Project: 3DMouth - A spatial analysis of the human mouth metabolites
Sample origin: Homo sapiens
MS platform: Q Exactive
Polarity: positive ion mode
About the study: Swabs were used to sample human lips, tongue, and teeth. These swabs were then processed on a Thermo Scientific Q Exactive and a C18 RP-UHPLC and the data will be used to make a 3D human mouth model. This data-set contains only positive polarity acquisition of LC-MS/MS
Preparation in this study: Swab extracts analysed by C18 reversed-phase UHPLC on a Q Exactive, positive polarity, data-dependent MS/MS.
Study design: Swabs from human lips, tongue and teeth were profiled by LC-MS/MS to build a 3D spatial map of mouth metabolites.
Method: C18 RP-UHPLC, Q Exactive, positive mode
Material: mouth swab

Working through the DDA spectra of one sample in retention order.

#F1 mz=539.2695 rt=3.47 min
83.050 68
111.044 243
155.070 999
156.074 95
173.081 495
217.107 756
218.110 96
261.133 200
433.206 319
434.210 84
Ion C24H43O13+, likely [M+H]+ of C24H42O13; structure open. Class: Carboxylic acids and derivatives. (p = 0.99).
Peak formulas, by exact mass: 83.050 C5H7O+; 111.044 C6H7O2+; 217.107 C10H17O5+; 261.133 C12H21O6+; 433.206 C20H33O10+
Chance of each structure for C24H42O13 [M+H]+: O=C(CCCCC(=O)OCCOCCOC(=O)CCCCC(=O)OCCOCCO)OCCOCCO (in silico) (13%); other (87%)

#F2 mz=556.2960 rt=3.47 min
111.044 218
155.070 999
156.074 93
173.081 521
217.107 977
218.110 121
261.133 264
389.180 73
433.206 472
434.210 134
Ion C24H46NO13+, likely [M+NH4]+ of C24H42O13; structure open. Class: Carboxylic acids and derivatives. (p = 0.98).
Peak formulas, by exact mass: 111.044 C6H7O2+; 217.107 C10H17O5+; 261.133 C12H21O6+
Chance of each structure for C24H42O13 [M+NH4]+: O=C(CCCCC(=O)OCCOCCOC(=O)CCCCC(=O)OCCOCCO)OCCOCCO (in silico) (18%); other (82%)

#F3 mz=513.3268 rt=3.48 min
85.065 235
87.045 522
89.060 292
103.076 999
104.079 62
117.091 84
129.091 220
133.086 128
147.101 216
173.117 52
Composition C24H49O11+; not identified further. (p = 0.99).
Peak formulas, by exact mass: 85.065 C5H9O+; 87.045 C4H7O2+; 89.060 C4H9O2+; 103.076 C5H11O2+; 117.091 C6H13O2+; 129.091 C7H13O2+; 133.086 C6H13O3+; 147.101 C7H15O3+; 173.117 C9H17O3+

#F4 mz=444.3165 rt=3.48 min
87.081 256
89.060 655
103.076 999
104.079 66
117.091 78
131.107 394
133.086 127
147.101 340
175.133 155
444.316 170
Ion C20H46NO9+, likely [M+NH4]+ of C20H42O9; structure open. Class: Organooxygen compounds. (p = 1.00).
Peak formulas, by exact mass: 87.081 C5H11O+; 89.060 C4H9O2+; 103.076 C5H11O2+; 117.091 C6H13O2+; 131.107 C7H15O2+; 133.086 C6H13O3+; 147.101 C7H15O3+; 175.133 C9H19O3+; 444.316 C20H46NO9+ precursor
Chance of each structure for C20H42O9 [M+NH4]+: CCCOCCOCCOCCOCCOCCOCCOCCOCCOC (35%); COCCOCCOCCOCCOCCOCCOCCOCCOC(C)C (8%); other (57%)

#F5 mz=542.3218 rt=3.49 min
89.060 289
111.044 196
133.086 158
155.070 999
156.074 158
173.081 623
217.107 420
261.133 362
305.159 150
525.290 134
Ion C24H48NO12+, likely [M+NH4]+ of C24H44O12; structure open. Class: Carboxylic acids and derivatives. (p = 0.93).
Peak formulas, by exact mass: 89.060 C4H9O2+; 111.044 C6H7O2+; 133.086 C6H13O3+; 217.107 C10H17O5+; 261.133 C12H21O6+; 305.159 C14H25O7+; 525.290 C24H45O12+ loss of NH3

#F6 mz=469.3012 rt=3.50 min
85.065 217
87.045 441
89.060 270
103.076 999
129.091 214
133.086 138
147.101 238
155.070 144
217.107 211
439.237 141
Composition C22H45O10+; not identified further. Another ion of the same compound would help confirm this. (p = 0.98).
Peak formulas, by exact mass: 85.065 C5H9O+; 87.045 C4H7O2+; 89.060 C4H9O2+; 103.076 C5H11O2+; 129.091 C7H13O2+; 133.086 C6H13O3+; 147.101 C7H15O3+; 217.107 C10H17O5+

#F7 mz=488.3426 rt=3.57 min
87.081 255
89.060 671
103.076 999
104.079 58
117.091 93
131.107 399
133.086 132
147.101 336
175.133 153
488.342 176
Ion C22H50NO10+, likely [M+NH4]+ of C22H46O10; structure open. Class: Organooxygen compounds. (p = 1.00).
Peak formulas, by exact mass: 87.081 C5H11O+; 89.060 C4H9O2+; 103.076 C5H11O2+; 117.091 C6H13O2+; 131.107 C7H15O2+; 133.086 C6H13O3+; 147.101 C7H15O3+; 175.133 C9H19O3+; 488.342 C22H50NO10+ precursor
Chance of each structure for C22H46O10 [M+NH4]+: CCCOCCOCCOCCOCCOCCOCCOCCOCCOCCOC (49%); COCCOCCOCCOCCOCCOCCOCCOCCOCCOC(C)C (14%); other (37%)

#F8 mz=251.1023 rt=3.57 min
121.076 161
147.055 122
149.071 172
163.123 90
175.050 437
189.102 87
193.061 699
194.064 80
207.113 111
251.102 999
Composition C12H15N2O4+; not identified further. (p = 1.00).
Peak formulas, by exact mass: 121.076 C7H9N2+; 147.055 C8H7N2O+; 149.071 C8H9N2O+; 163.123 C10H15N2+ loss of C2O4; 175.050 C9H7N2O2+ loss of C3H8O2; 189.102 C11H13N2O+ loss of CH2O3; 193.061 C9H9N2O3+ loss of C3H6O; 207.113 C11H15N2O2+ loss of CO2; 251.102 C12H15N2O4+ precursor
